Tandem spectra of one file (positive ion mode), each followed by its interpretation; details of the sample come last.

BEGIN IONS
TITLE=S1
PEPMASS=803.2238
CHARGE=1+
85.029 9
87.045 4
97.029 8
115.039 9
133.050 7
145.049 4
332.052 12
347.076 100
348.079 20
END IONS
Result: Level 2: 3-O-[b-D-Apiofuranosyl-(1-2)-[b-D-glucopyranosyl-( | C34H42O22 | [M+H]+ | OC1C(COC2OC(CO)C(O)C(O)C2O)OC(Oc2c(-c3ccc(O)c(OC)c3)oc3cc(O)c(OC)c(O)c3c2=O)C(OC2OCC(O)(CO)C2O)C1O Isomers are not excluded. RT 146 s.
Assigned peaks: 85.029 = C4H5O2+; 87.045 = C4H7O2+; 97.029 = C5H5O2+; 115.039 = C5H7O3+; 133.050 = C5H9O4+; 145.049 = C6H9O4+; 332.052 = C16H12O8+•; 347.076 = C17H15O8+

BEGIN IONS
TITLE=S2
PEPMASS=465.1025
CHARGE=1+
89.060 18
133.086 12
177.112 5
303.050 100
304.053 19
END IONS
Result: Composition C21H21O12+; not identified further. Estimated probability 1.00. RT 172 s.
Assigned peaks: 89.060 = C4H9O2+; 133.086 = C6H13O3+; 303.050 = C15H11O7+ loss of C6H10O5

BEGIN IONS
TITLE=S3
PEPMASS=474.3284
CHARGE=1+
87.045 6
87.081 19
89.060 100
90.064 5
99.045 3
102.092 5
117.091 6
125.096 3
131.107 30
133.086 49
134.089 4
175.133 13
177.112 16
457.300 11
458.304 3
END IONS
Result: Composition C21H48NO10+; not identified further. Estimated probability 1.00. RT 181 s.
Assigned peaks: 87.045 = C4H7O2+; 87.081 = C5H11O+; 89.060 = C4H9O2+; 117.091 = C6H13O2+; 131.107 = C7H15O2+; 133.086 = C6H13O3+; 175.133 = C9H19O3+; 177.112 = C8H17O4+; 457.300 = C21H45O10+ loss of NH3

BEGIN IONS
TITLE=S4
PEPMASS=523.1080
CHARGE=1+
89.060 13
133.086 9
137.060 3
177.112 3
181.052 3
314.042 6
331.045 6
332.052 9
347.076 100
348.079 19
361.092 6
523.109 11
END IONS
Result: C23H23O14+; most likely C23H22O14 as [M+H]+. No structure assigned. Estimated probability 0.93. RT 182 s.
Assigned peaks: 89.060 = C4H9O2+; 133.086 = C6H13O3+; 331.045 = C16H11O8+ loss of C7H12O6; 347.076 = C17H15O8+ loss of C6H8O6; 361.092 = C18H17O8+ loss of C5H6O6; 523.109 = C23H23O14+ (precursor)
Chance of each structure for C23H22O14 [M+H]+: Spinatoside, COc1c(O)cc2oc(-c3ccc(OC4OC(C(=O)O)C(O)C(O)C4O)c(O)c3)c(OC)c(=O)c2c1O, p=10%; COc1c(O)cc2oc(-c3ccc(O)c(OC4OC(C(=O)O)C(O)C(O)C4O)c3)c(OC)c(=O)c2c1O, p=4%; none of these, p=86%

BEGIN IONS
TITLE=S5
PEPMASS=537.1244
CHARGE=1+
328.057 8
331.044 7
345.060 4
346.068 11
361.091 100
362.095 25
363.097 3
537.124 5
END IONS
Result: C24H25O14+; most likely C24H24O14 as [M+H]+. No structure assigned. Class: Flavonoids. Estimated probability 0.98. RT 185 s.
Assigned peaks: 331.044 = C16H11O8+; 346.068 = C17H14O8+•; 361.091 = C18H17O8+ loss of C6H8O6; 537.124 = C24H25O14+ (precursor)

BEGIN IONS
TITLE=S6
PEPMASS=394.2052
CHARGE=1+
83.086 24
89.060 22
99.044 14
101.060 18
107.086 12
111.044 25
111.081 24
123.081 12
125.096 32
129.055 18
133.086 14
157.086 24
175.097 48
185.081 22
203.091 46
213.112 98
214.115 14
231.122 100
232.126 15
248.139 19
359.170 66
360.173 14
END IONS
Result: C17H32NO9+; most likely C17H28O9 as [M+NH4]+. No structure assigned. Estimated probability 0.98. RT 186 s.
Assigned peaks: 83.086 = C6H11+; 89.060 = C4H9O2+; 99.044 = C5H7O2+; 101.060 = C5H9O2+; 107.086 = C8H11+; 111.044 = C6H7O2+; 111.081 = C7H11O+; 123.081 = C8H11O+; 125.096 = C8H13O+; 129.055 = C6H9O3+; 133.086 = C6H13O3+; 157.086 = C8H13O3+; 175.097 = C8H15O4+; 185.081 = C9H13O4+; 203.091 = C9H15O5+ loss of C8H17NO4; 213.112 = C11H17O4+ loss of C6H15NO5; 231.122 = C11H19O5+ loss of C6H13NO4; 359.170 = C17H27O8+ loss of H2O + NH3

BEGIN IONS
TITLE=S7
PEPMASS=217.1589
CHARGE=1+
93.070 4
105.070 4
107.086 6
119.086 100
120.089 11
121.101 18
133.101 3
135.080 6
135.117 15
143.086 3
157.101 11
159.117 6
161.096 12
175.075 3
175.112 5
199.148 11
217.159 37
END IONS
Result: Composition C15H21O+; not identified further. Estimated probability 1.00. RT 191 s.
Assigned peaks: 107.086 = C8H11+ loss of C7H10O; 119.086 = C9H11+ loss of C6H10O; 121.101 = C9H13+ loss of C6H8O; 135.080 = C9H11O+ loss of C6H10; 135.117 = C10H15+ loss of C5H6O; 157.101 = C12H13+ loss of C3H8O; 159.117 = C12H15+ loss of C3H6O; 161.096 = C11H13O+ loss of C4H8; 175.112 = C12H15O+ loss of C3H6; 199.148 = C15H19+ loss of H2O; 217.159 = C15H21O+ (precursor)

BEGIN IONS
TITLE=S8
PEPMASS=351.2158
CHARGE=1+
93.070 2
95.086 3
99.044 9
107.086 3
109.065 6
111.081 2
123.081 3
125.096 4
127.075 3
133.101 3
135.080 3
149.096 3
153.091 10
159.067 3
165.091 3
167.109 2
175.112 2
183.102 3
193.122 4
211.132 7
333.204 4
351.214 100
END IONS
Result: No confident match or formula. RT 198 s.

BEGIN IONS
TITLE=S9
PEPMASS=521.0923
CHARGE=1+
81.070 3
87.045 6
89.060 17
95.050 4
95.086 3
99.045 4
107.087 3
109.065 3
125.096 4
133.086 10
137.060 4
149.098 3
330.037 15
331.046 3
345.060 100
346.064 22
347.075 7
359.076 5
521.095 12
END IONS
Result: C23H21O14+; most likely C23H20O14 as [M+H]+. No structure assigned. Estimated probability 0.91. RT 206 s.
Assigned peaks: 87.045 = C4H7O2+; 89.060 = C4H9O2+; 99.045 = C5H7O2+; 125.096 = C8H13O+; 330.037 = C16H10O8+•; 345.060 = C17H13O8+ loss of C6H8O6; 359.076 = C18H15O8+ loss of C5H6O6; 521.095 = C23H21O14+ (precursor)
Chance of each structure for C23H20O14 [M+H]+: COc1c(-c2ccc(OC3OC(C(=O)O)C(O)C(O)C3O)c(O)c2)oc2cc3c(c(O)c2c1=O)OCO3, p=22%; none of these, p=78%

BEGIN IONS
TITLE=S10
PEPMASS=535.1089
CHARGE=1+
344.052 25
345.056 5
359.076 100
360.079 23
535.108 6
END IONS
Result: C24H23O14+; most likely C24H22O14 as [M+H]+. No structure assigned. Class: Flavonoids. Estimated probability 0.99. RT 208 s.
Assigned peaks: 344.052 = C17H12O8+•; 359.076 = C18H15O8+ loss of C6H8O6; 535.108 = C24H23O14+ (precursor)
Chance of each structure for C24H22O14 [M+H]+: COc1cc(-c2oc3cc4c(c(O)c3c(=O)c2OC)OCO4)ccc1OC1OC(C(=O)O)C(O)C(O)C1O, p=13%; none of these, p=87%

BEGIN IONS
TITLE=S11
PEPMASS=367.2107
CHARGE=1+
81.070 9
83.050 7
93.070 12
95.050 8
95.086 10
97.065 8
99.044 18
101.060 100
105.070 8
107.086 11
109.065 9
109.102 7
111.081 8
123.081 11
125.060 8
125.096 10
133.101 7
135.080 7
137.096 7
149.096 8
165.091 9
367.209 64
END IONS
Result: Not annotated. RT 217 s.

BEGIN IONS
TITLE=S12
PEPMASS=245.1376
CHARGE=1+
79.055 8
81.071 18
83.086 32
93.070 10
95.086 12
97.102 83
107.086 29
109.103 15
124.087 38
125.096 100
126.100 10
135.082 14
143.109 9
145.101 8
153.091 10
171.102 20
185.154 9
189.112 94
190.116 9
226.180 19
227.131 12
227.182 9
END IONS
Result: No annotation. RT 230 s.

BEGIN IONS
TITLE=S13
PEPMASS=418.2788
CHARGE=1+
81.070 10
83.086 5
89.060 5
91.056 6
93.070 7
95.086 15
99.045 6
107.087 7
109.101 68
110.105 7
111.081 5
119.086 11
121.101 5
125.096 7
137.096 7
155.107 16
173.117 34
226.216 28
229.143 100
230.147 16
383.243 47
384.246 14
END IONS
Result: Composition C21H40NO7+; not identified further. Estimated probability 0.93. RT 277 s.
Assigned peaks: 81.070 = C6H9+; 83.086 = C6H11+; 89.060 = C4H9O2+; 93.070 = C7H9+; 95.086 = C7H11+; 99.045 = C5H7O2+; 109.101 = C8H13+; 111.081 = C7H11O+; 119.086 = C9H11+; 121.101 = C9H13+; 125.096 = C8H13O+; 137.096 = C9H13O+; 155.107 = C9H15O2+; 173.117 = C9H17O3+; 226.216 = C14H28NO+ loss of C7H12O6; 229.143 = C12H21O4+ loss of C9H19NO3; 383.243 = C21H35O6+ loss of H2O + NH3

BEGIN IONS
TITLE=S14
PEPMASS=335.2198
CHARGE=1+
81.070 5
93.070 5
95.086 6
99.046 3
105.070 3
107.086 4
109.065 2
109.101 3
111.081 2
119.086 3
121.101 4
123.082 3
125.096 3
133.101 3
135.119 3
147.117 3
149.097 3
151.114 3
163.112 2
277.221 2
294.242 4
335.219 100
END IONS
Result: C18H32NaO4+; most likely C18H32O4 as [M+Na]+. No structure assigned. Another ion of the same compound would help confirm this. Estimated probability 0.90. RT 296 s.
Assigned peaks: 81.070 = C6H9+; 93.070 = C7H9+; 95.086 = C7H11+; 105.070 = C8H9+; 107.086 = C8H11+; 109.065 = C7H9O+; 109.101 = C8H13+; 111.081 = C7H11O+; 119.086 = C9H11+; 121.101 = C9H13+; 125.096 = C8H13O+; 133.101 = C10H13+; 147.117 = C11H15+ loss of C7H17NaO4; 149.097 = C10H13O+ loss of C8H19NaO3; 163.112 = C11H15O+ loss of C7H17NaO3; 335.219 = C18H32NaO4+ (precursor)

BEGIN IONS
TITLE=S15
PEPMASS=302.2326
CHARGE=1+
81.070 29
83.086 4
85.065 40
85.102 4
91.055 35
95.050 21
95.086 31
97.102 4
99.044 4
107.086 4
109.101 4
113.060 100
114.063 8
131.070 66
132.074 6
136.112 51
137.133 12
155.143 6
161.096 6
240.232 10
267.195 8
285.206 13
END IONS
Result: Composition C16H32NO4+; not identified further. Estimated probability 1.00. RT 301 s.
Assigned peaks: 81.070 = C6H9+; 83.086 = C6H11+; 85.065 = C5H9O+; 91.055 = C7H7+; 95.050 = C6H7O+; 95.086 = C7H11+; 99.044 = C5H7O2+; 109.101 = C8H13+ loss of C8H19NO4; 113.060 = C6H9O2+ loss of C10H23NO2; 131.070 = C6H11O3+ loss of C10H21NO; 137.133 = C10H17+ loss of C6H15NO4; 155.143 = C10H19O+ loss of C6H13NO3; 161.096 = C11H13O+ loss of C5H19NO3; 240.232 = C15H30NO+ loss of CH2O3; 267.195 = C16H27O3+ loss of H2O + NH3; 285.206 = C16H29O4+ loss of NH3

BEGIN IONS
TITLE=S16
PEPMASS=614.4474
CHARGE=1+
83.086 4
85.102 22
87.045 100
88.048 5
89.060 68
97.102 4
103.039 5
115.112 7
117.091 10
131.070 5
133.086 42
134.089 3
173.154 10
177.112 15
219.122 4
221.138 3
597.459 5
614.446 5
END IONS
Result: C30H64NO11+; most likely C30H60O11 as [M+NH4]+. No structure assigned. Class: Carboxylic acids and derivatives. Estimated probability 0.99. RT 328 s.
Assigned peaks: 85.102 = C6H13+; 87.045 = C4H7O2+; 89.060 = C4H9O2+; 103.039 = C4H7O3+; 115.112 = C7H15O+; 117.091 = C6H13O2+; 131.070 = C6H11O3+; 133.086 = C6H13O3+; 173.154 = C10H21O2+; 177.112 = C8H17O4+; 614.446 = C30H64NO11+ (precursor)
Chance of each structure for C30H60O11 [M+NH4]+: CCCCCCCCCCOCCOCCOCCOCCOCCOCCOCCOCCOCCOC(C)=O, p=49%; none of these, p=51%

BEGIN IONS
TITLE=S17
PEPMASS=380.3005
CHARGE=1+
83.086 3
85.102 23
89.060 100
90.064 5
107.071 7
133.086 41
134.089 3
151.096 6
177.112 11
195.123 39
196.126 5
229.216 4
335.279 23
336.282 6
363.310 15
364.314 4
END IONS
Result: C19H42NO6+; most likely C19H38O6 as [M+NH4]+. No structure assigned. Estimated probability 0.96. RT 331 s.
Assigned peaks: 85.102 = C6H13+; 89.060 = C4H9O2+; 107.071 = C4H11O3+; 133.086 = C6H13O3+; 151.096 = C6H15O4+; 177.112 = C8H17O4+; 195.123 = C8H19O5+ loss of C11H23NO; 229.216 = C14H29O2+ loss of C5H13NO4; 335.279 = C18H39O5+ loss of CH3NO
Chance of each structure for C19H38O6 [M+NH4]+: CCCCCCCCCCOCCOCCOCCOCCOC=O (in silico), p=18%; none of these, p=82%

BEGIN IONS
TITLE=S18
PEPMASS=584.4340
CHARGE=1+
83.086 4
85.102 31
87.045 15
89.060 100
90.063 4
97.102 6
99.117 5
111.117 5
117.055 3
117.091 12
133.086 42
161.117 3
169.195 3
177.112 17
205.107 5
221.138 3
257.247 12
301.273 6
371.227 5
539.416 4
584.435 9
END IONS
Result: Level 3: related to the [M+NH4]+ ion of Polidocanol, CCCCCCCCCCCCOCCOCCOCCOCCOCCOCCOCCOCCOCCO, with -CH4 (-16.0313 Da). Formula C29H58O10, [M+NH4]+. The scaffold is a hypothesis. RT 340 s.
Assigned peaks: 83.086 = C6H11+; 85.102 = C6H13+; 87.045 = C4H7O2+; 89.060 = C4H9O2+; 97.102 = C7H13+; 99.117 = C7H15+; 111.117 = C8H15+; 117.055 = C5H9O3+; 117.091 = C6H13O2+; 133.086 = C6H13O3+; 161.117 = C8H17O3+; 169.195 = C12H25+; 177.112 = C8H17O4+; 205.107 = C9H17O5+; 221.138 = C10H21O5+; 257.247 = C16H33O2+; 301.273 = C18H37O3+; 371.227 = C16H35O9+; 584.435 = C29H62NO10+ (precursor)

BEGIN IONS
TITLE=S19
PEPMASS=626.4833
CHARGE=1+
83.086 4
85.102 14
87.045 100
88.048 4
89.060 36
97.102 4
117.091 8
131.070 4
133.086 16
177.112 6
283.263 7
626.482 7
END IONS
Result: C32H68NO10+; most likely C32H64O10 as [M+NH4]+. No structure assigned. Estimated probability 0.98. RT 353 s.
Assigned peaks: 85.102 = C6H13+; 87.045 = C4H7O2+; 89.060 = C4H9O2+; 97.102 = C7H13+; 117.091 = C6H13O2+; 133.086 = C6H13O3+; 177.112 = C8H17O4+; 283.263 = C18H35O2+; 626.482 = C32H68NO10+ (precursor)
Chance of each structure for C32H64O10 [M+NH4]+: C=COCCOCCOCCOCCOCCOCCOCCOCCOCCOCCCCCCCCCCCC, p=5%; CCCCCCCCCCCCCCOCCOCCOCCOCCOCCOCCOCCOCCOC(C)=O (in silico), p=5%; none of these, p=90%

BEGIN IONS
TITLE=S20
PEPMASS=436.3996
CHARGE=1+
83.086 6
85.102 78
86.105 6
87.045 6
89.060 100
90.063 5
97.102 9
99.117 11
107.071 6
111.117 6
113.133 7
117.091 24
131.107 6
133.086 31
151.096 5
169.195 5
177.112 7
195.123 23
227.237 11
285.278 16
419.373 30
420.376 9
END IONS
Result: C24H54NO5+; most likely C24H50O5 as [M+NH4]+. No structure assigned. Class: Organooxygen compounds. Estimated probability 0.97. RT 360 s.
Assigned peaks: 83.086 = C6H11+; 85.102 = C6H13+; 87.045 = C4H7O2+; 97.102 = C7H13+; 99.117 = C7H15+; 107.071 = C4H11O3+; 111.117 = C8H15+; 113.133 = C8H17+; 117.091 = C6H13O2+; 131.107 = C7H15O2+; 151.096 = C6H15O4+; 169.195 = C12H25+; 195.123 = C8H19O5+; 227.237 = C15H31O+; 419.373 = C24H51O5+ loss of NH3
Chance of each structure for C24H50O5 [M+NH4]+: 2-[2-[2-(2-hexadecoxyethoxy)ethoxy]ethoxy]ethanol, CCCCCCCCCCCCCCCCOCCOCCOCCOCCO, p=43%; CCCCCCCCCCCCOCC(C)OCC(C)OCC(C)OCC(C)O, p=8%; CCCCCCCCCCCCCCCOCC(C)OCCOCCOCCO (in silico), p=3%; none of these, p=46%

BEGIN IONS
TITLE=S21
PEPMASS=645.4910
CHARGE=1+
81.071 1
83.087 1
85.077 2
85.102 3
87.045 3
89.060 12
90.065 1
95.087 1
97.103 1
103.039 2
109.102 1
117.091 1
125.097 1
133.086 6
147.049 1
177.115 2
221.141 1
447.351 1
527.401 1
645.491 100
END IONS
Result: C34H70NaO9+; most likely C34H70O9 as [M+Na]+. No structure assigned. Another ion of the same compound would help confirm this. Estimated probability 0.92. RT 366 s.
Assigned peaks: 85.102 = C6H13+; 87.045 = C4H7O2+; 103.039 = C4H7O3+; 117.091 = C6H13O2+; 645.491 = C34H70NaO9+ (precursor)

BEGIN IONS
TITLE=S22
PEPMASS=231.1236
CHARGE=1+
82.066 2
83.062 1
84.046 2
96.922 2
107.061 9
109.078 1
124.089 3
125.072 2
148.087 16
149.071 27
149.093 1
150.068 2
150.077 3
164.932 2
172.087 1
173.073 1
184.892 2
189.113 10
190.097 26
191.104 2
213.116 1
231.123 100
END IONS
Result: Composition C12H15N4O+; not identified further. Estimated probability 0.99. RT 465 s.
Assigned peaks: 107.061 = C6H7N2+ loss of C6H8N2O; 148.087 = C8H10N3+ loss of C4H5NO; 149.071 = C8H9N2O+ loss of C4H6N2; 189.113 = C10H13N4+ loss of C2H2O; 190.097 = C10H12N3O+ loss of C2H3N; 231.123 = C12H15N4O+ (precursor)

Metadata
Listed for the study as a whole: Homo sapiens, environmental samples
MS platform: Orbitrap (Q-Exactive)
Study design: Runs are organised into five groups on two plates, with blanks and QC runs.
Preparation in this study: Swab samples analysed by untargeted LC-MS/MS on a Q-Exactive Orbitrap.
Sample: material: swab
